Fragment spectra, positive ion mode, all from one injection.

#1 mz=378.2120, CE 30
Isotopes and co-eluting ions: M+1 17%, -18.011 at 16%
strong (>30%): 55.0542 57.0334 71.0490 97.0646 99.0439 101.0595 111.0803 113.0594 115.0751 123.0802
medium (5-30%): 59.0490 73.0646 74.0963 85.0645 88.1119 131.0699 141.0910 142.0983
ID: Ion formula probably C17H32NO8+. Estimated probability 0.59. Eluted at 13 s.
Peak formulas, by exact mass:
55.0542 = C4H7+
57.0334 = C3H5O+
59.0490 = C3H7O+
71.0490 = C4H7O+
73.0646 = C4H9O+
74.0963 = C4H12N+
85.0645 = C5H9O+
88.1119 = C5H14N+
97.0646 = C6H9O+
99.0439 = C5H7O2+
101.0595 = C5H9O2+
111.0803 = C7H11O+
113.0594 = C6H9O2+
115.0751 = C6H11O2+
123.0802 = C8H11O+
131.0699 = C6H11O3+
141.0910 = C8H13O2+

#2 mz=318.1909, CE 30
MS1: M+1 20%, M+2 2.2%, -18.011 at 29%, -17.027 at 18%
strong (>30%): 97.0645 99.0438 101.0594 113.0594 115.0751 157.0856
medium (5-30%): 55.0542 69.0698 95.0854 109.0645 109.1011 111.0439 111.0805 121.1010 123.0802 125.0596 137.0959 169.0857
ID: The ion is C15H28NO6+. Estimated probability 0.94. Eluted at 15 s.
Peak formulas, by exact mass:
55.0542 = C4H7+
69.0698 = C5H9+
95.0854 = C7H11+
97.0645 = C6H9O+
99.0438 = C5H7O2+
101.0594 = C5H9O2+
109.0645 = C7H9O+
109.1011 = C8H13+
111.0439 = C6H7O2+
111.0805 = C7H11O+
113.0594 = C6H9O2+
115.0751 = C6H11O2+
121.1010 = C9H13+ loss of C6H15NO6
123.0802 = C8H11O+ loss of C7H17NO5
125.0596 = C7H9O2+ loss of C8H19NO4
137.0959 = C9H13O+ loss of C6H15NO5
157.0856 = C8H13O3+ loss of C7H15NO3
169.0857 = C9H13O3+ loss of C6H15NO3

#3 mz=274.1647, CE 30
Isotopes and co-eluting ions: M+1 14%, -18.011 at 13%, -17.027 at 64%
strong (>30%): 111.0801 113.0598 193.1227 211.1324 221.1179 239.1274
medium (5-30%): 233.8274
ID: Ion C13H24NO5+, likely [M+NH4]+ of C13H20O5; structure open. Estimated probability 0.98. Eluted at 15 s.
Peak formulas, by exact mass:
111.0801 = C7H11O+ loss of C6H13NO4
113.0598 = C6H9O2+ loss of C7H15NO3
193.1227 = C12H17O2+ loss of CH7NO3
211.1324 = C12H19O3+ loss of CH5NO2
239.1274 = C13H19O4+ loss of H2O + NH3

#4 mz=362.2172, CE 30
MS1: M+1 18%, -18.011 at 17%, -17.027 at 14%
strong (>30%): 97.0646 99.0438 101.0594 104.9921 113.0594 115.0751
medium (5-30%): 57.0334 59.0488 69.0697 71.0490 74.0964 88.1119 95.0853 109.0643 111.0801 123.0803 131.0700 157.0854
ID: Ion formula probably C17H32NO7+. Estimated probability 0.59. Eluted at 18 s.
Peak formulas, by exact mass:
57.0334 = C3H5O+
59.0488 = C3H7O+
69.0697 = C5H9+
71.0490 = C4H7O+
95.0853 = C7H11+
97.0646 = C6H9O+
99.0438 = C5H7O2+
101.0594 = C5H9O2+
109.0643 = C7H9O+
111.0801 = C7H11O+
113.0594 = C6H9O2+
115.0751 = C6H11O2+
123.0803 = C8H11O+
131.0700 = C6H11O3+
157.0854 = C8H13O3+

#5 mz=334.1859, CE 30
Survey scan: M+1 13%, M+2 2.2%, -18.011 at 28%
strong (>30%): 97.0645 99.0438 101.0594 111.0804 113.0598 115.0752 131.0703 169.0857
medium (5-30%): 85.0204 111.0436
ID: The ion is C15H28NO7+. Estimated probability 0.97. Eluted at 18 s.
Peak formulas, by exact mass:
97.0645 = C6H9O+
99.0438 = C5H7O2+
101.0594 = C5H9O2+
111.0436 = C6H7O2+
111.0804 = C7H11O+
113.0598 = C6H9O2+
115.0752 = C6H11O2+
131.0703 = C6H11O3+
169.0857 = C9H13O3+ loss of C6H15NO4

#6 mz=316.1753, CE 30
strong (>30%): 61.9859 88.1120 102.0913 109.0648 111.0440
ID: The ion is C15H26NO6+. Estimated probability 0.92. Eluted at 18 s.
Peak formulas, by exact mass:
88.1120 = C5H14N+
102.0913 = C5H12NO+
109.0648 = C7H9O+
111.0440 = C6H7O2+

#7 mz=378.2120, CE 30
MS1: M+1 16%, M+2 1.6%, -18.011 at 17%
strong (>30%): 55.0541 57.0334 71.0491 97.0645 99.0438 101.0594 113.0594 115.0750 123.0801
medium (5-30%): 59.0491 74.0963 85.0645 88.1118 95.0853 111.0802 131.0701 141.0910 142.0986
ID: The ion is C17H32NO8+. Estimated probability 0.91. Eluted at 19 s.
Peak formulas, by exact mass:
55.0541 = C4H7+
57.0334 = C3H5O+
59.0491 = C3H7O+
71.0491 = C4H7O+
85.0645 = C5H9O+
95.0853 = C7H11+
97.0645 = C6H9O+
99.0438 = C5H7O2+
101.0594 = C5H9O2+
111.0802 = C7H11O+
113.0594 = C6H9O2+
115.0750 = C6H11O2+
123.0801 = C8H11O+
131.0701 = C6H11O3+
141.0910 = C8H13O2+

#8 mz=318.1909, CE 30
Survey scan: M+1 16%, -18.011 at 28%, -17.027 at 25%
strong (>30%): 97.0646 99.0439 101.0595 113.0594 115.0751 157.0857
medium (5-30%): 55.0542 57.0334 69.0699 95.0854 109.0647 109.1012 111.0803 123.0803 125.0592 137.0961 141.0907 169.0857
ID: The ion is C15H28NO6+. Estimated probability 0.98. Eluted at 21 s.
Peak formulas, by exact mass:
55.0542 = C4H7+
57.0334 = C3H5O+
69.0699 = C5H9+
95.0854 = C7H11+
97.0646 = C6H9O+
99.0439 = C5H7O2+
101.0595 = C5H9O2+
109.0647 = C7H9O+
109.1012 = C8H13+
111.0803 = C7H11O+
113.0594 = C6H9O2+
115.0751 = C6H11O2+
123.0803 = C8H11O+ loss of C7H17NO5
125.0592 = C7H9O2+ loss of C8H19NO4
137.0961 = C9H13O+ loss of C6H15NO5
141.0907 = C8H13O2+ loss of C7H15NO4
157.0857 = C8H13O3+ loss of C7H15NO3
169.0857 = C9H13O3+ loss of C6H15NO3

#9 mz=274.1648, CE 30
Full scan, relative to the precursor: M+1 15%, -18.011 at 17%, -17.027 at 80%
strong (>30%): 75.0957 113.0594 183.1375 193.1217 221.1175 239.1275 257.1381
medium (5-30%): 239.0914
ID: The ion is C13H24NO5+. Estimated probability 1.00. Eluted at 21 s.
Peak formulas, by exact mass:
113.0594 = C6H9O2+ loss of C7H15NO3
183.1375 = C11H19O2+ loss of C2H5NO3
193.1217 = C12H17O2+ loss of CH7NO3
221.1175 = C13H17O3+ loss of 2 H2O + NH3
239.1275 = C13H19O4+ loss of H2O + NH3
257.1381 = C13H21O5+ loss of NH3

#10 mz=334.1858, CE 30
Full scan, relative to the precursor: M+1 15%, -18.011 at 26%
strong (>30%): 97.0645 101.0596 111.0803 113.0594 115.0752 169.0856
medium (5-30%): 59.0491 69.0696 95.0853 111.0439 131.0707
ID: The ion is C15H28NO7+. Estimated probability 0.97. Eluted at 24 s.
Peak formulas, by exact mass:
59.0491 = C3H7O+
69.0696 = C5H9+
95.0853 = C7H11+
97.0645 = C6H9O+
101.0596 = C5H9O2+
111.0439 = C6H7O2+
111.0803 = C7H11O+
113.0594 = C6H9O2+
115.0752 = C6H11O2+
131.0707 = C6H11O3+
169.0856 = C9H13O3+ loss of C6H15NO4

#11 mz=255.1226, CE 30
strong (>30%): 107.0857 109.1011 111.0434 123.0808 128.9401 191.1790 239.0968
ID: The ion is C13H19O5+. Another ion of the same compound would help confirm this. Estimated probability 0.97. Eluted at 24 s.
Peak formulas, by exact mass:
107.0857 = C8H11+ loss of C5H8O5
109.1011 = C8H13+ loss of C5H6O5
111.0434 = C6H7O2+ loss of C7H12O3
123.0808 = C8H11O+ loss of C5H8O4

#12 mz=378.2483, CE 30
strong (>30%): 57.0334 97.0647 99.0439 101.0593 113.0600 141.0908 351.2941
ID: The ion is C18H36NO7+. Estimated probability 0.90. Eluted at 24 s.
Peak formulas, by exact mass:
57.0334 = C3H5O+
97.0647 = C6H9O+
99.0439 = C5H7O2+
101.0593 = C5H9O2+
113.0600 = C6H9O2+
141.0908 = C8H13O2+

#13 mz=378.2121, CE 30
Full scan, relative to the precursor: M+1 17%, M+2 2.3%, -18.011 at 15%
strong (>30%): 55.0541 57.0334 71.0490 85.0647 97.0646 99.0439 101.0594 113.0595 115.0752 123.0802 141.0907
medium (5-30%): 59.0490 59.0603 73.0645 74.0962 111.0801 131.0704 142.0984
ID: The ion is C17H32NO8+. Estimated probability 0.91. Eluted at 25 s.
Peak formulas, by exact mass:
55.0541 = C4H7+
57.0334 = C3H5O+
59.0490 = C3H7O+
71.0490 = C4H7O+
73.0645 = C4H9O+
85.0647 = C5H9O+
97.0646 = C6H9O+
99.0439 = C5H7O2+
101.0594 = C5H9O2+
111.0801 = C7H11O+
113.0595 = C6H9O2+
115.0752 = C6H11O2+
123.0802 = C8H11O+
131.0704 = C6H11O3+
141.0907 = C8H13O2+

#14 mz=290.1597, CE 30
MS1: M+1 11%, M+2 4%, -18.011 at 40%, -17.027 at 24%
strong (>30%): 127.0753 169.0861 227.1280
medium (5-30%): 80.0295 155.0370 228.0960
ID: Ion C13H24NO6+, likely [M+NH4]+ of C13H20O6; structure open. Estimated probability 0.90. Eluted at 27 s.
Peak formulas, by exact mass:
127.0753 = C7H11O2+ loss of C6H13NO4
169.0861 = C9H13O3+ loss of C4H11NO3
227.1280 = C12H19O4+ loss of CH5NO2

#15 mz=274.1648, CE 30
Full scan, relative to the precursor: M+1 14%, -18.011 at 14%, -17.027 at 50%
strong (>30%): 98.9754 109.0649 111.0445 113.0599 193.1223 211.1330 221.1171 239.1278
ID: Ion C13H24NO5+, likely [M+NH4]+ of C13H20O5; structure open. Estimated probability 0.98. Eluted at 27 s.
Peak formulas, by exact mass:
109.0649 = C7H9O+ loss of C6H15NO4
111.0445 = C6H7O2+ loss of C7H17NO3
113.0599 = C6H9O2+ loss of C7H15NO3
193.1223 = C12H17O2+ loss of CH7NO3
211.1330 = C12H19O3+ loss of CH5NO2
221.1171 = C13H17O3+ loss of 2 H2O + NH3
239.1278 = C13H19O4+ loss of H2O + NH3

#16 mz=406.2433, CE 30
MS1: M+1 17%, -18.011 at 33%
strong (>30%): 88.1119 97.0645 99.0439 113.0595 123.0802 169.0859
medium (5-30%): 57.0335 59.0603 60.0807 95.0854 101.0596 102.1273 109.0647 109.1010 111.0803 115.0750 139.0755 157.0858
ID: Ion formula probably C19H36NO8+. Estimated probability 0.76. Eluted at 28 s.
Peak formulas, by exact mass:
57.0335 = C3H5O+
95.0854 = C7H11+
97.0645 = C6H9O+
99.0439 = C5H7O2+
101.0596 = C5H9O2+
109.0647 = C7H9O+
109.1010 = C8H13+
111.0803 = C7H11O+
113.0595 = C6H9O2+
115.0750 = C6H11O2+
123.0802 = C8H11O+
139.0755 = C8H11O2+
157.0858 = C8H13O3+
169.0859 = C9H13O3+

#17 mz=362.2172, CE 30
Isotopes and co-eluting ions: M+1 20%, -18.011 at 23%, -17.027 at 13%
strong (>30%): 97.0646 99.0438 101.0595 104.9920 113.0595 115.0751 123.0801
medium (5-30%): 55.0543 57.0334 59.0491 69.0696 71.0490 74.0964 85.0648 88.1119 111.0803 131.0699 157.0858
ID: Ion formula probably C17H32NO7+. Estimated probability 0.59. Eluted at 30 s.
Peak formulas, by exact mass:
55.0543 = C4H7+
57.0334 = C3H5O+
59.0491 = C3H7O+
69.0696 = C5H9+
71.0490 = C4H7O+
85.0648 = C5H9O+
97.0646 = C6H9O+
99.0438 = C5H7O2+
101.0595 = C5H9O2+
111.0803 = C7H11O+
113.0595 = C6H9O2+
115.0751 = C6H11O2+
123.0801 = C8H11O+
131.0699 = C6H11O3+
157.0858 = C8H13O3+

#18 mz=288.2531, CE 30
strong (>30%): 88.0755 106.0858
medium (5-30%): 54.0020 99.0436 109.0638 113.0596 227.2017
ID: Lauryl diethanolamide, CCCCCCCCCCCC(=O)N(CCO)CCO or a close isomer (C16H33NO3, [M+H]+). Class: Fatty Acyls. Estimated probability 0.94. Eluted at 31 s.
Peak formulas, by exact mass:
88.0755 = C4H10NO+
99.0436 = C5H7O2+ loss of C11H27NO
106.0858 = C4H12NO2+ loss of C12H22O
109.0638 = C7H9O+ loss of C9H25NO2
113.0596 = C6H9O2+ loss of C10H25NO
Structure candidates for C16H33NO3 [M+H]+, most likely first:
Lauryl diethanolamide, CCCCCCCCCCCC(=O)N(CCO)CCO, p=0.15
not listed, p=0.85

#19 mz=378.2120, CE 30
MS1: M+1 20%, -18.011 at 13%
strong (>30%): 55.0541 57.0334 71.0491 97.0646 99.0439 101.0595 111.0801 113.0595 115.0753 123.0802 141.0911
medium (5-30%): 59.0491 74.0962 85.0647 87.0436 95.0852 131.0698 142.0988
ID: Ion formula probably C17H32NO8+. Estimated probability 0.59. Eluted at 31 s.
Peak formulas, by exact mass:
55.0541 = C4H7+
57.0334 = C3H5O+
59.0491 = C3H7O+
71.0491 = C4H7O+
74.0962 = C4H12N+
85.0647 = C5H9O+
87.0436 = C4H7O2+
95.0852 = C7H11+
97.0646 = C6H9O+
99.0439 = C5H7O2+
101.0595 = C5H9O2+
111.0801 = C7H11O+
113.0595 = C6H9O2+
115.0753 = C6H11O2+
123.0802 = C8H11O+
131.0698 = C6H11O3+
141.0911 = C8H13O2+

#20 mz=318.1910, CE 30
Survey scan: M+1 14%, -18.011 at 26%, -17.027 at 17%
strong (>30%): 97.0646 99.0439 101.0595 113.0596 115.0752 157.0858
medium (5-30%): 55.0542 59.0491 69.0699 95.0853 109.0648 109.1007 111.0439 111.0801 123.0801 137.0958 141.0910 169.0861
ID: The ion is C15H28NO6+. Estimated probability 0.94. Eluted at 33 s.
Peak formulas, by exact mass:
55.0542 = C4H7+
59.0491 = C3H7O+
69.0699 = C5H9+
95.0853 = C7H11+
97.0646 = C6H9O+
99.0439 = C5H7O2+
101.0595 = C5H9O2+
109.0648 = C7H9O+
109.1007 = C8H13+
111.0439 = C6H7O2+
111.0801 = C7H11O+
113.0596 = C6H9O2+
115.0752 = C6H11O2+
123.0801 = C8H11O+ loss of C7H17NO5
137.0958 = C9H13O+ loss of C6H15NO5
141.0910 = C8H13O2+ loss of C7H15NO4
157.0858 = C8H13O3+ loss of C7H15NO3
169.0861 = C9H13O3+ loss of C6H15NO3

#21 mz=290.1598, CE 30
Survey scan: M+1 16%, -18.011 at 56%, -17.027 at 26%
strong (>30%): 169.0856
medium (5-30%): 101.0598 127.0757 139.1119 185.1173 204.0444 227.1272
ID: Ion C13H24NO6+, likely [M+NH4]+ of C13H20O6; structure open. Estimated probability 0.88. Eluted at 33 s.
Peak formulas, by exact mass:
101.0598 = C5H9O2+ loss of C8H15NO4
127.0757 = C7H11O2+ loss of C6H13NO4
139.1119 = C9H15O+ loss of C4H9NO5
169.0856 = C9H13O3+ loss of C4H11NO3
185.1173 = C10H17O3+ loss of C3H7NO3
227.1272 = C12H19O4+ loss of CH5NO2
Structure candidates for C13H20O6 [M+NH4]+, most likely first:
6,8-dioxotridecanedioic acid, O=C(O)CCCCC(=O)CC(=O)CCCCC(=O)O, p=0.05
CCC1CC(=O)OC(C)CC(=O)OC(C)CC(=O)O1, p=0.03
CC(C)(CC(=O)CC(=O)CC(C)(C)C(=O)O)C(=O)O (in silico), p=0.03
not listed, p=0.89

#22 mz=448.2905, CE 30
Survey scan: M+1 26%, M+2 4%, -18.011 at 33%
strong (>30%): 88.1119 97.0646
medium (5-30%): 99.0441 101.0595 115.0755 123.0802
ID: Ion formula probably C22H42NO8+. Estimated probability 0.51. Eluted at 33 s.
Peak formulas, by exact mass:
88.1119 = C5H14N+
97.0646 = C6H9O+
99.0441 = C5H7O2+
101.0595 = C5H9O2+
115.0755 = C6H11O2+
123.0802 = C8H11O+

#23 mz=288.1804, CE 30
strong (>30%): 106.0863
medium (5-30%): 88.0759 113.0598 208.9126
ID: The ion is C14H26NO5+. Estimated probability 0.97. Eluted at 35 s.
Peak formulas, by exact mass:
88.0759 = C4H10NO+
106.0863 = C4H12NO2+ loss of C10H14O3
113.0598 = C6H9O2+ loss of C8H17NO3

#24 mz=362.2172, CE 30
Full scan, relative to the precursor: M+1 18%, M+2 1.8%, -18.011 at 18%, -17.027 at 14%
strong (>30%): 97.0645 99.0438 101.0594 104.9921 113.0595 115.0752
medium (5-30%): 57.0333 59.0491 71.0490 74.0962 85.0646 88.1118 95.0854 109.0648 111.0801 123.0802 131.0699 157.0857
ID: Ion formula probably C17H32NO7+. Estimated probability 0.56. Eluted at 36 s.
Peak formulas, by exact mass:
57.0333 = C3H5O+
59.0491 = C3H7O+
71.0490 = C4H7O+
85.0646 = C5H9O+
95.0854 = C7H11+
97.0645 = C6H9O+
99.0438 = C5H7O2+
101.0594 = C5H9O2+
109.0648 = C7H9O+
111.0801 = C7H11O+
113.0595 = C6H9O2+
115.0752 = C6H11O2+
123.0802 = C8H11O+
131.0699 = C6H11O3+
157.0857 = C8H13O3+

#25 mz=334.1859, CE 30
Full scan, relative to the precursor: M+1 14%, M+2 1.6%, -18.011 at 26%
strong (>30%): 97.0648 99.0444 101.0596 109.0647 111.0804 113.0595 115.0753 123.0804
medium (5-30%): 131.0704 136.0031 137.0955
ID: The ion is C15H28NO7+. Estimated probability 0.97. Eluted at 36 s.
Peak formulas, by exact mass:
97.0648 = C6H9O+
99.0444 = C5H7O2+
101.0596 = C5H9O2+
109.0647 = C7H9O+
111.0804 = C7H11O+
113.0595 = C6H9O2+
115.0753 = C6H11O2+
123.0804 = C8H11O+
131.0704 = C6H11O3+
137.0955 = C9H13O+ loss of C6H15NO6

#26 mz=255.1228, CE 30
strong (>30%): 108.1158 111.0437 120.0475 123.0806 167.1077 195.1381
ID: The ion is C13H19O5+. Another ion of the same compound would help confirm this. Estimated probability 0.93. Eluted at 36 s.
Peak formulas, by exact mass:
111.0437 = C6H7O2+ loss of C7H12O3
123.0806 = C8H11O+ loss of C5H8O4

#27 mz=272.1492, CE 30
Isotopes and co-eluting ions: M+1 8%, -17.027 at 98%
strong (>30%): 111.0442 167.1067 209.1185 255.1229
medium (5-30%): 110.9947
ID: Ion formula probably C13H22NO5+. Estimated probability 0.83. Eluted at 36 s.
Peak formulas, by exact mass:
111.0442 = C6H7O2+ loss of C7H15NO3
167.1067 = C10H15O2+ loss of C3H7NO3
255.1229 = C13H19O5+ loss of NH3

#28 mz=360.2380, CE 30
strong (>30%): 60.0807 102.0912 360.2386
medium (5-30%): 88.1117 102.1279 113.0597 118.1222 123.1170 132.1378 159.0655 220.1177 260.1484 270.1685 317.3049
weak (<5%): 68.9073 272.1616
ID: The ion is C18H34NO6+. Estimated probability 0.98. Eluted at 40 s.
Peak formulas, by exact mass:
60.0807 = C3H10N+
88.1117 = C5H14N+
102.0912 = C5H12NO+
102.1279 = C6H16N+
113.0597 = C6H9O2+
118.1222 = C6H16NO+
123.1170 = C9H15+
132.1378 = C7H18NO+
159.0655 = C7H11O4+
220.1177 = C9H18NO5+ loss of C9H16O
260.1484 = C12H22NO5+ loss of C6H12O
270.1685 = C14H24NO4+ loss of C4H10O2
360.2386 = precursor

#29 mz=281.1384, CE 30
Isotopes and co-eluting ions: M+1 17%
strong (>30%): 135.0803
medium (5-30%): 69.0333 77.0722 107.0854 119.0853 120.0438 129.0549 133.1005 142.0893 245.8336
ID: The ion is C15H21O5+. Estimated probability 0.99. Eluted at 41 s.
Peak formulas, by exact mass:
69.0333 = C4H5O+
107.0854 = C8H11+ loss of C7H10O5
119.0853 = C9H11+ loss of C6H10O5
129.0549 = C6H9O3+ loss of C9H12O2
133.1005 = C10H13+ loss of C5H8O5
135.0803 = C9H11O+ loss of C6H10O4
Structure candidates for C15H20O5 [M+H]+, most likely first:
C=CC1=CC=C(C2OCC3OC(O)CC(O)C3O2)CC1, p=0.07
C=C(C)C(=O)OC1CC2CC(CC3CCC(=O)O3)C1O2, p=0.04
not listed, p=0.89

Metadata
Source: Caenorhabditis elegans
Instrument: Thermo Orbitrap ID-X Tribrid
Study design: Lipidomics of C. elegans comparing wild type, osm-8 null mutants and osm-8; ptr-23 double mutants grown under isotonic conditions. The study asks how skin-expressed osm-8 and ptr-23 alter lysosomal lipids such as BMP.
This injection: method: positive mode lipidomics, C18; time: day 1 adult; medium: NGM plates with OP50, 51 mM NaCl; material: whole worms (day 1 adults); genotype: osm-8(dr170) ptr-23(dr180) double mutant
Dataset: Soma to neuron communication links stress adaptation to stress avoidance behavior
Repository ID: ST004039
